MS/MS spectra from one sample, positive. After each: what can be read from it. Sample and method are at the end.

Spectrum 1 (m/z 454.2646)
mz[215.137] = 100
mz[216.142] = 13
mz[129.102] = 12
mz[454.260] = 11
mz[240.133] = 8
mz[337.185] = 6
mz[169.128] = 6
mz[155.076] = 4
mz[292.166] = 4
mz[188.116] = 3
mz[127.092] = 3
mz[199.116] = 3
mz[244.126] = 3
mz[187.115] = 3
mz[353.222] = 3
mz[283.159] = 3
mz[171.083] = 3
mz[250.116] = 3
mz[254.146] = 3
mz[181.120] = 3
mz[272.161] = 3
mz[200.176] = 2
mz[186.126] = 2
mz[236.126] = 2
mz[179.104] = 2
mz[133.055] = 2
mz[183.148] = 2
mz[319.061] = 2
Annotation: C21H36N5O6+; most likely C21H35N5O6 as [M+H]+. No structure assigned. Likely class: Polypeptides. RT = 3.0 min.
Ranked candidates for C21H35N5O6 [M+H]+: CC(C)C(NC(=O)C1CCCN1C(=O)C(CCCCN)NC(=O)C1CCC(=O)N1)C(=O)O (in silico) 22% | something else 78%
Peak formulas, by exact mass: 337.185: C16H25N4O4+ | 129.102: C6H13N2O+

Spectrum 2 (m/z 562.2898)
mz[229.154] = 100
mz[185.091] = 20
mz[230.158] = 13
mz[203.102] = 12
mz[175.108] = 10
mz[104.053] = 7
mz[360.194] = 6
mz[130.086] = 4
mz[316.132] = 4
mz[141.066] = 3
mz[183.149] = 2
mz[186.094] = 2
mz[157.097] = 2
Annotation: C24H44N5O8S+; most likely C24H43N5O8S as [M+H]+. No structure assigned. RT = 4.4 min.
Peak formulas, by exact mass: 360.194: C16H30N3O4S+ | 229.154: C11H21N2O3+ | 203.102: C8H15N2O4+ | 185.091: C8H13N2O3+ | 175.108: C7H15N2O3+ | 130.086: C6H12NO2+ | 104.053: C4H10NS+

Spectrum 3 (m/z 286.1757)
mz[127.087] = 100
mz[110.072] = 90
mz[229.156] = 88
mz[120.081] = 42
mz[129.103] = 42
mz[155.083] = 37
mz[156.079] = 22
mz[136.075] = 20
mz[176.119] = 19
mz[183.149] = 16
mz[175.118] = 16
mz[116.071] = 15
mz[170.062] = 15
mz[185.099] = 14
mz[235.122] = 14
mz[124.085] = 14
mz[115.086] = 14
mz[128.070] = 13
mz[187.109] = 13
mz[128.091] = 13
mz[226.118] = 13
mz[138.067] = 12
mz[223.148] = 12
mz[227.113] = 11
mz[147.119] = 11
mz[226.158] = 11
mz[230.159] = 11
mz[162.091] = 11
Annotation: C13H24N3O4+; most likely C13H23N3O4 as [M+H]+. No structure assigned. RT = 3.6 min.
Ranked candidates for C13H23N3O4 [M+H]+: Gly-Pro-Ile, CCC(C)C(NC(=O)C1CCCN1C(=O)CN)C(=O)O 14% | Gly-Pro-Leu, CC(C)CC(NC(=O)C1CCCN1C(=O)CN)C(=O)O 8% | something else 78%
Peak formulas, by exact mass: 229.156: C11H21N2O3+ (loss of C2H3NO) | 226.118: C10H16N3O3+ (loss of C3H8O) | 183.149: C10H19N2O+ | 176.119: C10H14N3+ | 162.091: C10H12NO+ | 138.067: C8H10O2+• | 136.075: C8H10NO+ | 129.103: C6H13N2O+ | 128.070: C6H10NO2+ | 127.087: C6H11N2O+ | 120.081: C8H10N+ | 116.071: C5H10NO2+ | 115.086: C5H11N2O+

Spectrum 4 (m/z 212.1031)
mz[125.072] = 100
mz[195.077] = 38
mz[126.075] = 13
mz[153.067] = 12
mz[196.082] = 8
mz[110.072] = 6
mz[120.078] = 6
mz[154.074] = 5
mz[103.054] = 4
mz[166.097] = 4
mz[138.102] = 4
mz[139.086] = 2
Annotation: C9H14N3O3+; most likely C9H13N3O3 as [M+H]+. No structure assigned. Likely class: Carboxylic acids and derivatives. RT = 1.9 min.
Ranked candidates for C9H13N3O3 [M+H]+: NC(=O)CC1NC(=O)C2CCCN2C1=O (in silico) 6% | 2-amino-3-(4,6-dimethyl-2-oxopyrimidin-1-yl)propanoic acid, Cc1cc(C)n(CC(N)C(=O)O)c(=O)n1 4% | something else 90%
Peak formulas, by exact mass: 195.077: C9H11N2O3+ (loss of NH3) | 153.067: C7H9N2O2+ (loss of C2H5NO) | 125.072: C6H9N2O+ (loss of C3H5NO2) | 110.072: C5H8N3+ | 103.054: C8H7+

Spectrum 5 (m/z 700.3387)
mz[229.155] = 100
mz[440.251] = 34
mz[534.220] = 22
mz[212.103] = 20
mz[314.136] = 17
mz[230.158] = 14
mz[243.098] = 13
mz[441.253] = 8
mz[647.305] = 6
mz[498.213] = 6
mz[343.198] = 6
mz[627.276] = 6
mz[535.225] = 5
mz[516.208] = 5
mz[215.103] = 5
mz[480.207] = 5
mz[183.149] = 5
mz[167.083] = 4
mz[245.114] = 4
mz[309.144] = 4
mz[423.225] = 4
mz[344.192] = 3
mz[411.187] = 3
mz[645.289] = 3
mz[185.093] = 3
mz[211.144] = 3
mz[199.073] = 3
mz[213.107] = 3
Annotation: Ion C38H44F2N7O4+; neutral C38H43F2N7O4, RDBE 20; structure open. RT = 5.5 min.
Peak formulas, by exact mass: 627.276: C36H37F2N4O4+ (loss of C2H7N3) | 516.208: C30H28F2N3O3+ | 498.213: C28H28N5O4+ | 343.198: C21H25F2N2+ | 309.144: C21H19F2+ | 229.155: C11H21N2O3+ | 183.149: C10H19N2O+ | 167.083: C5H12FN2O3+

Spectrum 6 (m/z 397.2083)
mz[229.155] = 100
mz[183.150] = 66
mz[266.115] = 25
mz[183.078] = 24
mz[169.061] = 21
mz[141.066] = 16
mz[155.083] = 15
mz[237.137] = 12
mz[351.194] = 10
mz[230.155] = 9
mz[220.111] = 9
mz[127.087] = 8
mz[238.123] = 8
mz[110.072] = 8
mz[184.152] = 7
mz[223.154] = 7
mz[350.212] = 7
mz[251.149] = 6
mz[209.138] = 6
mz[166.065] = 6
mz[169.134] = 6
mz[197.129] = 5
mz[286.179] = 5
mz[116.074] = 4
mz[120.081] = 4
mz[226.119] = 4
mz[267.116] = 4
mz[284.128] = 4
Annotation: C18H29N4O6+; most likely C18H28N4O6 as [M+H]+. No structure assigned. Likely class: Polypeptides. RT = 4.8 min.
Ranked candidates for C18H28N4O6 [M+H]+: CCC(C)C(NC(=O)C1CCCN1C(=O)CNC(=O)C1CCC(=O)N1)C(=O)O (in silico) 12% | CC(C)CC(NC(=O)C1CCCN1C(=O)CNC(=O)C1CCC(=O)N1)C(=O)O (in silico) 6% | something else 82%
Peak formulas, by exact mass: 238.123: C16H16NO+ | 237.137: C13H19NO3+• | 230.155: C15H20NO+ | 229.155: C11H21N2O3+ | 226.119: C10H16N3O3+ | 220.111: C16H14N+ | 209.138: C9H21O5+ | 197.129: C10H17N2O2+ | 183.150: C10H19N2O+ | 183.078: C11H9N3+• | 169.134: C9H17N2O+ | 169.061: C7H9N2O3+ | 166.065: C12H8N+ | 141.066: C6H9N2O2+ | 127.087: C6H11N2O+ | 120.081: C8H10N+ | 110.072: C5H8N3+

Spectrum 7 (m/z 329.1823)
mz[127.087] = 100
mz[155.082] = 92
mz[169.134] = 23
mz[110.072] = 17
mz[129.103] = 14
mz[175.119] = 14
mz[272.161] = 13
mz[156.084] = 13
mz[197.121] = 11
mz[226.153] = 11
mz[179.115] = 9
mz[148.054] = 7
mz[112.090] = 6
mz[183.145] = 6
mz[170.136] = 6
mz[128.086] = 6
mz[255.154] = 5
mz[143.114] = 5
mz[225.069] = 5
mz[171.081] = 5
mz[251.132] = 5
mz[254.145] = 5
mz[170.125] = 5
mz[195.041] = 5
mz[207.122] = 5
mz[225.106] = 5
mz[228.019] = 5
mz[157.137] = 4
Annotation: C14H25N4O5+; most likely C14H24N4O5 as [M+H]+. No structure assigned. Likely class: Polypeptides. RT = 1.8 min.
Ranked candidates for C14H24N4O5 [M+H]+: CC(C)C(NC(=O)C1CCCN1C(=O)CN)C(=O)NCC(=O)O (in silico) 17% | something else 83%
Peak formulas, by exact mass: 272.161: C12H22N3O4+ (loss of C2H3NO) | 207.122: C9H19O5+ | 175.119: C6H15N4O2+ | 171.081: C12H11O+ | 169.134: C9H17N2O+ | 155.082: C7H11N2O2+ | 129.103: C6H13N2O+ | 127.087: C6H11N2O+

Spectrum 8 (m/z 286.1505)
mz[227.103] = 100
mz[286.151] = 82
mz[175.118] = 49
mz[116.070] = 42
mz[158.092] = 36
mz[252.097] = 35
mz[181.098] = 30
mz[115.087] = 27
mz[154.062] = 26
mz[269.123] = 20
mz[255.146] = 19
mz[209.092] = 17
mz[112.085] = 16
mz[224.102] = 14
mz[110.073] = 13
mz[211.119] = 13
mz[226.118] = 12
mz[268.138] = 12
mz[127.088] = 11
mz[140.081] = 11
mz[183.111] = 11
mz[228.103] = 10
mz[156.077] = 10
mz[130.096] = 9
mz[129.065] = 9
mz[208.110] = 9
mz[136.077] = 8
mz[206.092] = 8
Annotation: C11H20N5O4+; most likely C11H19N5O4 as [M+H]+. No structure assigned. Likely class: Carboxylic acids and derivatives. RT = 1.1 min.
Ranked candidates for C11H19N5O4 [M+H]+: NC(N)=NCCCC(NC(=O)C1CCC(=O)N1)C(=O)O 20% | something else 80%
Peak formulas, by exact mass: 286.151: precursor | 269.123: C11H17N4O4+ (loss of NH3) | 227.103: C10H15N2O4+ (loss of CH5N3) | 226.118: C10H16N3O3+ (loss of CH4N2O) | 224.102: C10H14N3O3+ (loss of CH6N2O) | 211.119: C9H15N4O2+ (loss of C2H5NO2) | 209.092: C10H13N2O3+ (loss of CH7N3O) | 206.092: C10H12N3O2+ (loss of CH8N2O2) | 183.111: C7H13N5O+• | 175.118: C6H15N4O2+ | 158.092: C6H12N3O2+ | 156.077: C6H10N3O2+ | 154.062: C8H10O3+• | 140.081: C6H10N3O+ | 136.077: C8H10NO+ | 116.070: C5H10NO2+ | 115.087: C5H11N2O+

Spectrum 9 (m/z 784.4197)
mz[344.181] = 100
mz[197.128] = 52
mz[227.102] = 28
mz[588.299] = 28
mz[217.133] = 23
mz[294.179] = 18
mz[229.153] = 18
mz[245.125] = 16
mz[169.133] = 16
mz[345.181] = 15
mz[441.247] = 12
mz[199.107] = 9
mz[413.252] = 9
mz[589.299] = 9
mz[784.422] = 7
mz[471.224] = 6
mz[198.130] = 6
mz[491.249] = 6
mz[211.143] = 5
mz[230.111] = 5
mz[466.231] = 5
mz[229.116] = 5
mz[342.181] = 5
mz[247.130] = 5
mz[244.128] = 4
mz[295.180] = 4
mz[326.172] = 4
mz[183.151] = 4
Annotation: C39H58N7O10+; most likely C39H57N7O10 as [M+H]+. No structure assigned. Likely class: Carboxylic acids and derivatives. RT = 5.2 min.
Ranked candidates for C39H57N7O10 [M+H]+: CC(C)C(NC(=O)C(CCC(=O)O)NC(=O)C1CCCN1C(=O)C(Cc1ccccc1)NC(=O)C1CCCN1C(=O)C(NC(=O)C1CCCN1)C(C)C)C(=O)O (in silico) 7% | CC(C)C(N)C(=O)N1CCCC1C(=O)N1CCCC1C(=O)NC(Cc1ccccc1)C(=O)N1CCCC1C(=O)NC(CCC(=O)O)C(=O)NC(C(=O)O)C(C)C (in silico) 4% | something else 89%
Peak formulas, by exact mass: 784.422: precursor | 588.299: C24H42N7O10+ | 491.249: C24H35N4O7+ | 466.231: C21H32N5O7+ | 344.181: C15H26N3O6+ | 342.181: C19H24N3O3+ | 245.125: C9H17N4O4+ | 227.102: C10H15N2O4+ | 217.133: C13H17N2O+ | 197.128: C10H17N2O2+ | 169.133: C9H17N2O+

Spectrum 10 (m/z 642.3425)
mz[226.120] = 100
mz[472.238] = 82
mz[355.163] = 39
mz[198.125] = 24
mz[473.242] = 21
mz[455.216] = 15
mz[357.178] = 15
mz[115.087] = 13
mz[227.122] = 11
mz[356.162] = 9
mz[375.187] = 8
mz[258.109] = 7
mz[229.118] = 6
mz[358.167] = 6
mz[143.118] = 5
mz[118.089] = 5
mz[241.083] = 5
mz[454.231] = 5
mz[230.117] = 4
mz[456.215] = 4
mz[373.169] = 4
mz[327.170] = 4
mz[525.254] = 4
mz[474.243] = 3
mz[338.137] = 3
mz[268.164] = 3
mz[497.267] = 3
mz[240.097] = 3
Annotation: C28H48N7O10+; most likely C28H47N7O10 as [M+H]+. No structure assigned. Likely class: Polypeptides. RT = 4.2 min.
Ranked candidates for C28H47N7O10 [M+H]+: CCC(C)C(NC(=O)CN)C(=O)N1CCCC1C(=O)NC(CCC(N)=O)C(=O)NC(CCC(=O)O)C(=O)NC(C(=O)O)C(C)C (in silico) 10% | something else 90%
Peak formulas, by exact mass: 375.187: C15H27N4O7+ | 355.163: C17H25NO7+• | 229.118: C10H17N2O4+ | 143.118: C7H15N2O+ | 115.087: C5H11N2O+

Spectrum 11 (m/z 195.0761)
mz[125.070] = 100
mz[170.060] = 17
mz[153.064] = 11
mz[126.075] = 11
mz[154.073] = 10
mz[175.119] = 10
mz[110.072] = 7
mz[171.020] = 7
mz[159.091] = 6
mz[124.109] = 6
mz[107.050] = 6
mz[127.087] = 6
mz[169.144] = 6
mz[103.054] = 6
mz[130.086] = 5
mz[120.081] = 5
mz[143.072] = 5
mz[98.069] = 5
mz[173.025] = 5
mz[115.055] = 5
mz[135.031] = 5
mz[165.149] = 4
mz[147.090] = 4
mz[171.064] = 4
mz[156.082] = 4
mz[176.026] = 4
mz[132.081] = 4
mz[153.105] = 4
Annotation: Composition C9H11N2O3+; not identified further. This ion alone may not settle the call. RT = 1.9 min.
Peak formulas, by exact mass: 154.073: C7H10N2O2+• | 125.070: C6H9N2O+ (loss of C3H2O2) | 120.081: C8H10N+ (loss of CHNO3) | 107.050: C7H7O+ (loss of C2H4N2O2) | 103.054: C8H7+ (loss of CH4N2O3)

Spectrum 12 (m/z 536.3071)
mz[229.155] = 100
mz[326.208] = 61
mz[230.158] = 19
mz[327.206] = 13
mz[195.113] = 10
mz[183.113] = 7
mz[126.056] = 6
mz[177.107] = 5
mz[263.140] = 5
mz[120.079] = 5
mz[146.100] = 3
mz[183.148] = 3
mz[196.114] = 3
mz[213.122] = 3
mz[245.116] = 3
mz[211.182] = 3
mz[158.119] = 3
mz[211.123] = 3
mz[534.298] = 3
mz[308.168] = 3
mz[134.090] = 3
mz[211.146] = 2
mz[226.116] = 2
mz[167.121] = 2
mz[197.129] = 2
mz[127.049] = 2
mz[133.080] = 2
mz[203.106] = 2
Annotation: C26H42N5O7+; most likely C26H41N5O7 as [M+H]+. No structure assigned. Likely class: Polypeptides. RT = 5.8 min.
Ranked candidates for C26H41N5O7 [M+H]+: CCC(C)C(NC(=O)C1CCCN1C(=O)C1CCCN1C(=O)C(NC(=O)C1CCC(=O)N1)C(C)C)C(=O)O (in silico) 10% | CC(C)CC(NC(=O)C1CCCN1C(=O)C1CCCN1C(=O)C(NC(=O)C1CCC(=O)N1)C(C)C)C(=O)O (in silico) 6% | something else 84%
Peak formulas, by exact mass: 327.206: C20H27N2O2+ | 326.208: C16H28N3O4+ | 263.140: C14H19N2O3+ | 229.155: C11H21N2O3+ | 195.113: C10H15N2O2+ | 183.113: C9H15N2O2+ | 126.056: C6H8NO2+

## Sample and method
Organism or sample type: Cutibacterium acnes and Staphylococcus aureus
Mass spectrometer: maXis
Preparation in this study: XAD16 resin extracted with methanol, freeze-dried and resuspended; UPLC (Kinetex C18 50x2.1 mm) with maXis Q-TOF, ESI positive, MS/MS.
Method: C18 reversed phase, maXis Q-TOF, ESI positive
Material: culture XAD16 extract
Strain: KPA171202 and JE2
Medium: BHI with XAD16
Extract: methanol-water (4:1)
Treatment: coculture
Setting: anaerobic
Dataset: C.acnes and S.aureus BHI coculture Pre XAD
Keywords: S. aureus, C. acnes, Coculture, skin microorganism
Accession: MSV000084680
